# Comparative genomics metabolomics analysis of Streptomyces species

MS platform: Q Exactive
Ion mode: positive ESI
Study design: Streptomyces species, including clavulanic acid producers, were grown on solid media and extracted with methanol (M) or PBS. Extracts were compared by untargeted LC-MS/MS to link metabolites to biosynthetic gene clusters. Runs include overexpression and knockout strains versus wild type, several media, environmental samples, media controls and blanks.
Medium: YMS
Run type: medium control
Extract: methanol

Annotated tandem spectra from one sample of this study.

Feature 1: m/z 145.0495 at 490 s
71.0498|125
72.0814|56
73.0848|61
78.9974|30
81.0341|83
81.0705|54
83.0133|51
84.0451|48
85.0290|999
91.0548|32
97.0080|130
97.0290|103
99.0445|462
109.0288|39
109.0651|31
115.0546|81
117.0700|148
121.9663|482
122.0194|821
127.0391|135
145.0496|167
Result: Composition C6H9O4+; not identified further.
Peaks: 71.0498: C4H7O+ (C2H2O3 lost) | 81.0341: C5H5O+ (CH2O2 + H2O lost) | 83.0133: C4H3O2+ (C2H6O2 lost) | 85.0290: C4H5O2+ (C2H4O2 lost) | 97.0290: C5H5O2+ (CH4O2 lost) | 99.0445: C5H7O2+ (CH2O2 lost) | 127.0391: C6H7O3+ (H2O lost) | 145.0496: precursor

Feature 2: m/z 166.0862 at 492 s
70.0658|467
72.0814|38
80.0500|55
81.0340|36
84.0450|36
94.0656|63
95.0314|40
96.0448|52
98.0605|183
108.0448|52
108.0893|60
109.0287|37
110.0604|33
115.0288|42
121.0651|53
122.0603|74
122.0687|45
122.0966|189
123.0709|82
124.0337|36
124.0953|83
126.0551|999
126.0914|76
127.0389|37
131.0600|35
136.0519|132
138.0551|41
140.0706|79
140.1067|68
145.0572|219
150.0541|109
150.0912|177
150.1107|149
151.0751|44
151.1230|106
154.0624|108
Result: Composition C9H12NO2+; not identified further.
Peaks: 70.0658: C4H8N+ (C5H4O2 lost) | 80.0500: C5H6N+ (C4H6O2 lost) | 94.0656: C6H8N+ (C3H4O2 lost) | 96.0448: C5H6NO+ (C4H6O lost) | 98.0605: C5H8NO+ (C4H4O lost) | 108.0448: C6H6NO+ (C3H6O lost) | 121.0651: C8H9O+ (CH3NO lost) | 122.0603: C7H8NO+ (C2H4O lost) | 122.0966: C8H12N+ (CO2 lost) | 126.0551: C6H8NO2+ (C3H4 lost) | 136.0519: C8H8O2+• | 140.0706: C7H10NO2+ (C2H2 lost)

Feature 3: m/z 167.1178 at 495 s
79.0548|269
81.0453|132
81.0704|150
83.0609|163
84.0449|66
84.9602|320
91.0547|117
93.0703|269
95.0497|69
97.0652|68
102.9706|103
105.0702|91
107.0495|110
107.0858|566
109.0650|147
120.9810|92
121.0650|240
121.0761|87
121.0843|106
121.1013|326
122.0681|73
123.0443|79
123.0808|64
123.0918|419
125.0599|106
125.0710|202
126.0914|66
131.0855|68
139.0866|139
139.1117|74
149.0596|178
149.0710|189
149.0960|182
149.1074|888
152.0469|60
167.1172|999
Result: Composition C9H15N2O+; not identified further.
Peaks: 79.0548: C6H7+ (C3H8N2O lost) | 81.0453: C4H5N2+ (C5H10O lost) | 81.0704: C6H9+ (C3H6N2O lost) | 83.0609: C4H7N2+ (C5H8O lost) | 84.0449: C4H6NO+ (C5H9N lost) | 91.0547: C7H7+ (C2H8N2O lost) | 93.0703: C7H9+ (C2H6N2O lost) | 95.0497: C6H7O+ (C3H8N2 lost) | 97.0652: C6H9O+ (C3H6N2 lost) | 105.0702: C8H9+ (CH6N2O lost) | 107.0495: C7H7O+ (C2H8N2 lost) | 107.0858: C8H11+ (CH4N2O lost) | 109.0650: C7H9O+ (C2H6N2 lost) | 121.0650: C8H9O+ (CH6N2 lost) | 121.0761: C7H9N2+ (C2H6O lost) | 123.0808: C8H11O+ (CH4N2 lost) | 123.0918: C7H11N2+ (C2H4O lost) | 125.0710: C6H9N2O+ (C3H6 lost) | 126.0914: C7H12NO+ (C2H3N lost) | 139.0866: C7H11N2O+ (C2H4 lost) | 149.1074: C9H13N2+ (H2O lost) | 167.1172: precursor

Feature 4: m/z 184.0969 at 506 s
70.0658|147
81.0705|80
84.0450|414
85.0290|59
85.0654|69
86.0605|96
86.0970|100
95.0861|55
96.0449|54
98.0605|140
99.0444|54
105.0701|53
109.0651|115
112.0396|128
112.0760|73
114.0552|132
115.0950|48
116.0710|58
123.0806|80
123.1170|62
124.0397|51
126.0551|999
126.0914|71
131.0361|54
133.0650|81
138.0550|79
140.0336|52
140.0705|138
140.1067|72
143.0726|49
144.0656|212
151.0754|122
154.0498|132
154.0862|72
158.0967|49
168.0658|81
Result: Composition C9H14NO3+; not identified further. Another ion of the same compound would help confirm this.
Peaks: 70.0658: C4H8N+ | 81.0705: C6H9+ | 84.0450: C4H6NO+ | 85.0290: C4H5O2+ (C5H9NO lost) | 85.0654: C5H9O+ (C4H5NO2 lost) | 86.0605: C4H8NO+ (C5H6O2 lost) | 86.0970: C5H12N+ (C4H2O3 lost) | 95.0861: C7H11+ (C2H3NO3 lost) | 96.0449: C5H6NO+ (C4H8O2 lost) | 98.0605: C5H8NO+ (C4H6O2 lost) | 99.0444: C5H7O2+ (C4H7NO lost) | 105.0701: C8H9+ (CH5NO3 lost) | 109.0651: C7H9O+ (C2H5NO2 lost) | 112.0396: C5H6NO2+ (C4H8O lost) | 112.0760: C6H10NO+ (C3H4O2 lost) | 114.0552: C5H8NO2+ (C4H6O lost) | 116.0710: C5H10NO2+ (C4H4O lost) | 123.0806: C8H11O+ (CH3NO2 lost) | 124.0397: C6H6NO2+ (C3H8O lost) | 126.0551: C6H8NO2+ (C3H6O lost) | 126.0914: C7H12NO+ (C2H2O2 lost) | 138.0550: C7H8NO2+ (C2H6O lost) | 140.0336: C6H6NO3+ (C3H8 lost) | 140.0705: C7H10NO2+ (C2H4O lost) | 140.1067: C8H14NO+ (CO2 lost) | 144.0656: C6H10NO3+ (C3H4 lost) | 154.0498: C7H8NO3+ (C2H6 lost) | 154.0862: C8H12NO2+ (CH2O lost) | 168.0658: C8H10NO3+ (CH4 lost)

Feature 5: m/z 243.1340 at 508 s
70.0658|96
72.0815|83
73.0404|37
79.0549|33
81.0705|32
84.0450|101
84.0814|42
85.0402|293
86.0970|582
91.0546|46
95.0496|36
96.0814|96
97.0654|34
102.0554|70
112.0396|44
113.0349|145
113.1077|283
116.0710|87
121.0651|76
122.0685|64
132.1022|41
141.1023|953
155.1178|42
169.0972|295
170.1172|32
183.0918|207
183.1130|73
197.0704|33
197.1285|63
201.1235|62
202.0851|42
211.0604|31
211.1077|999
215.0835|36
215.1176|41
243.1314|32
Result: Likely formula C11H18N2O4 ([M+H]+, ion C11H19N2O4+).
Peaks: 70.0658: C4H8N+ | 72.0815: C4H10N+ | 84.0450: C4H6NO+ | 84.0814: C5H10N+ | 85.0402: C3H5N2O+ | 86.0970: C5H12N+ | 91.0546: C7H7+ | 96.0814: C6H10N+ | 102.0554: C4H8NO2+ | 112.0396: C5H6NO2+ | 113.0349: C4H5N2O2+ | 113.1077: C6H13N2+ | 116.0710: C5H10NO2+ | 121.0651: C8H9O+ | 132.1022: C6H14NO2+ | 141.1023: C7H13N2O+ | 155.1178: C8H15N2O+ (C3H4O3 lost) | 169.0972: C8H13N2O2+ (C3H6O2 lost) | 183.1130: C9H15N2O2+ (C2H4O2 lost) | 197.1285: C10H17N2O2+ (CH2O2 lost) | 201.1235: C9H17N2O3+ (C2H2O lost) | 211.1077: C10H15N2O3+ (CH4O lost)

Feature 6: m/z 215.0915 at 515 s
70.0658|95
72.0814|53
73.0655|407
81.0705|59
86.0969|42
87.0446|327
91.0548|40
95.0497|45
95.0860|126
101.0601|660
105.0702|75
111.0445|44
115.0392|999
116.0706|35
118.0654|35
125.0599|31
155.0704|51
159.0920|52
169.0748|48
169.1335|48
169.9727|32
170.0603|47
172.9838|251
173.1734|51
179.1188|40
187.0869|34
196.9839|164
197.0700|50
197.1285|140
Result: Composition C10H15O5+; not identified further.
Peaks: 73.0655: C4H9O+ | 81.0705: C6H9+ | 87.0446: C4H7O2+ | 95.0497: C6H7O+ | 95.0860: C7H11+ | 101.0601: C5H9O2+ | 105.0702: C8H9+ | 111.0445: C6H7O2+ | 115.0392: C5H7O3+ | 155.0704: C8H11O3+ (C2H4O2 lost)

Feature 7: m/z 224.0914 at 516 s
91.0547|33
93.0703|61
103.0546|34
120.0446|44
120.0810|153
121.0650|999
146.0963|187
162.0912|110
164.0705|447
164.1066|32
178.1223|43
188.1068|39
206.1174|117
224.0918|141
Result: Composition C11H14NO4+; not identified further.
Peaks: 93.0703: C7H9+ | 120.0446: C7H6NO+ | 120.0810: C8H10N+ | 121.0650: C8H9O+ | 146.0963: C10H12N+ (CH2O4 lost) | 162.0912: C10H12NO+ (CH2O3 lost) | 164.0705: C9H10NO2+ (C2H4O2 lost) | 224.0918: precursor

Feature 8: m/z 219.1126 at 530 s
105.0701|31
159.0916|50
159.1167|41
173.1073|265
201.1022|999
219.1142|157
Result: Likely formula C12H14N2O2 ([M+H]+, ion C12H15N2O2+).
Peaks: 159.0916: C10H11N2+ (C2H4O2 lost) | 173.1073: C11H13N2+ (CH2O2 lost) | 201.1022: C12H13N2O+ (H2O lost) | 219.1142: precursor
